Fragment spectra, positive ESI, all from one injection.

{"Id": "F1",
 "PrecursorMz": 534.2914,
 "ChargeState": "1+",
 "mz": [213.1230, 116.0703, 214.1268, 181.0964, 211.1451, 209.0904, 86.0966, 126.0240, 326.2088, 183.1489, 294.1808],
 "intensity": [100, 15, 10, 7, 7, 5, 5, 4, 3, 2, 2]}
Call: Ion C26H40N5O7+, likely [M+H]+ of C26H39N5O7; structure open. Observed at 116 s.
Peak assignments: m/z 86.0966 C5H12N+; m/z 116.0703 C5H10NO2+; m/z 181.0964 C9H13N2O2+; m/z 211.1451 C11H19N2O2+; m/z 213.1230 C10H17N2O3+

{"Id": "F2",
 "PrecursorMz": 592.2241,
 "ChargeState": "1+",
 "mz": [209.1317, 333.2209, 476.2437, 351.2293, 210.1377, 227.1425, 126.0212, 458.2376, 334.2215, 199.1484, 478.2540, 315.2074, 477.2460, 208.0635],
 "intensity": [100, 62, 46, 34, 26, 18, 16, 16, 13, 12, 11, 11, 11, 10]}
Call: Ion formula C26H42NO10S2+; adduct and structure open. Class: Steroids and steroid derivatives. Observed at 122 s.
Peak assignments: m/z 126.0212 C2H8NO3S+; m/z 199.1484 C15H19+; m/z 208.0635 C7H14NO4S+; m/z 209.1317 C16H17+; m/z 227.1425 C16H19O+; m/z 333.2209 C24H29O+; m/z 476.2437 C23H40O8S+•; m/z 478.2540 C26H38O8+•

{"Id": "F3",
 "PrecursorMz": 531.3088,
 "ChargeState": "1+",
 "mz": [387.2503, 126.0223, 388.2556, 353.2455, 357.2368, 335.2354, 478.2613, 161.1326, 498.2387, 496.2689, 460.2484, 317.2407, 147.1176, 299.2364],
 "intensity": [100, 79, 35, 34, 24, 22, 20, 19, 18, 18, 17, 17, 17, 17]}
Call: Ion formula C26H47N2O7S+; adduct and structure open. Another ion of the same compound would help confirm this. Observed at 131 s.
Peak assignments: m/z 126.0223 C2H8NO3S+; m/z 147.1176 C11H15+; m/z 161.1326 C12H17+; m/z 299.2364 C21H31O+; m/z 357.2368 C18H33N2O5+; m/z 478.2613 C26H40NO5S+ (loss of 2 H2O + NH3)

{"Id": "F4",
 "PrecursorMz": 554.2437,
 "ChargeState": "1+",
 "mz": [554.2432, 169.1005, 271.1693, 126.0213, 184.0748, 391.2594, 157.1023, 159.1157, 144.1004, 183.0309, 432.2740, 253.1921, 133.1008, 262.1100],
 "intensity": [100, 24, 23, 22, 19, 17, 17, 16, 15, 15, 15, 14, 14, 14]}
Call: C27H34FN7O3P+ fits the precursor and fragments; [M+H]+ of C27H33FN7O3P. Structure not assigned. Observed at 136 s.
Peak assignments: m/z 133.1008 C10H13+; m/z 159.1157 C12H15+; m/z 554.2432 precursor

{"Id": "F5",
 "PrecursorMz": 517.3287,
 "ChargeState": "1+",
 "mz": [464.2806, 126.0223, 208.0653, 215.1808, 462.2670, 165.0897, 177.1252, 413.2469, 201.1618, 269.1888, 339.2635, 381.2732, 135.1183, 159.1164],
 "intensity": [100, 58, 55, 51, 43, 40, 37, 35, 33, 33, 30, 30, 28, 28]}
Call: Ion formula C26H49N2O6S+; adduct and structure open. Class: Steroids and steroid derivatives. Observed at 144 s.
Peak assignments: m/z 126.0223 C2H8NO3S+; m/z 159.1164 C12H15+; m/z 208.0653 C10H12N2OS+•; m/z 269.1888 C19H25O+; m/z 339.2635 C19H35N2O3+; m/z 381.2732 C21H37N2O4+; m/z 413.2469 C21H37N2O4S+; m/z 464.2806 C26H42NO4S+ (loss of 2 H2O + NH3)
Structure candidates for C26H45NO6S [M+NH4]+, most likely first: Taurodeoxycholic acid, CC(CCC(=O)NCCS(=O)(=O)O)C1CCC2C3CCC4CC(O)CCC4(C)C3CC(O)C12C: 0.20; CC(CCC(=O)NCCS(=O)(=O)O)C1CCC2C1C(C)CC1C2C(O)CC2CC(O)CCC21C: 0.06; Taurochenodeoxycholic acid, CC(CCC(=O)NCCS(=O)(=O)O)C1CCC2C3C(O)CC4CC(O)CCC4(C)C3CCC12C: 0.04; other: 0.70

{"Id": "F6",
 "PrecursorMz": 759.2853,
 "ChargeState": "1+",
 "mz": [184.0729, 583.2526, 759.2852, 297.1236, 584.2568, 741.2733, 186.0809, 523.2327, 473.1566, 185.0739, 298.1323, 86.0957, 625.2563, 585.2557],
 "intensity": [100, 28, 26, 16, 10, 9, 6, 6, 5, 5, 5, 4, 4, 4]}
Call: C38H38F3N8O6+ fits the precursor and fragments; [M+H]+ of C38H37F3N8O6. Structure not assigned. Observed at 146 s.
Peak assignments: m/z 86.0957 C5H12N+; m/z 741.2733 C38H36F3N8O5+ (loss of H2O); m/z 759.2852 precursor

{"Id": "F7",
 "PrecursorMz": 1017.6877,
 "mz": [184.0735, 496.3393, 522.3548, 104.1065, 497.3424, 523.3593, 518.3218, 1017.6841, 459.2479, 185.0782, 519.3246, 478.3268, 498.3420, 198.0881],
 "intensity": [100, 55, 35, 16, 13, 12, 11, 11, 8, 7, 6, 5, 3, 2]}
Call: No confident match or formula. Observed at 220 s.

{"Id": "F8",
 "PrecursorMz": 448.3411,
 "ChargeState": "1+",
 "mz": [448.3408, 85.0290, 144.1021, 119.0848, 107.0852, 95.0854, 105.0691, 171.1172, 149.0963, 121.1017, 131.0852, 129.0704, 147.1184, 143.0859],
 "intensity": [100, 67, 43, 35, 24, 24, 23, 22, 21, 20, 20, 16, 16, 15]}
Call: Ion formula C27H46NO4+; adduct and structure open. Class: Fatty Acyls. Observed at 252 s.
Peak assignments: m/z 85.0290 C4H5O2+; m/z 95.0854 C7H11+; m/z 105.0691 C8H9+; m/z 107.0852 C8H11+; m/z 119.0848 C9H11+; m/z 121.1017 C9H13+; m/z 129.0704 C10H9+; m/z 131.0852 C10H11+; m/z 143.0859 C11H11+; m/z 144.1021 C7H14NO2+; m/z 149.0963 C10H13O+; m/z 171.1172 C13H15+; m/z 448.3408 precursor

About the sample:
Source: Mus musculus
Instrument: impact
Study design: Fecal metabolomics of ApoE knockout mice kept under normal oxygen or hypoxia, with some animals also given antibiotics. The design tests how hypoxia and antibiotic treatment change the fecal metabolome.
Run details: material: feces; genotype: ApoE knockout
Study: ApoE-Knockout Mice Hypoxia Antibiotics
Repository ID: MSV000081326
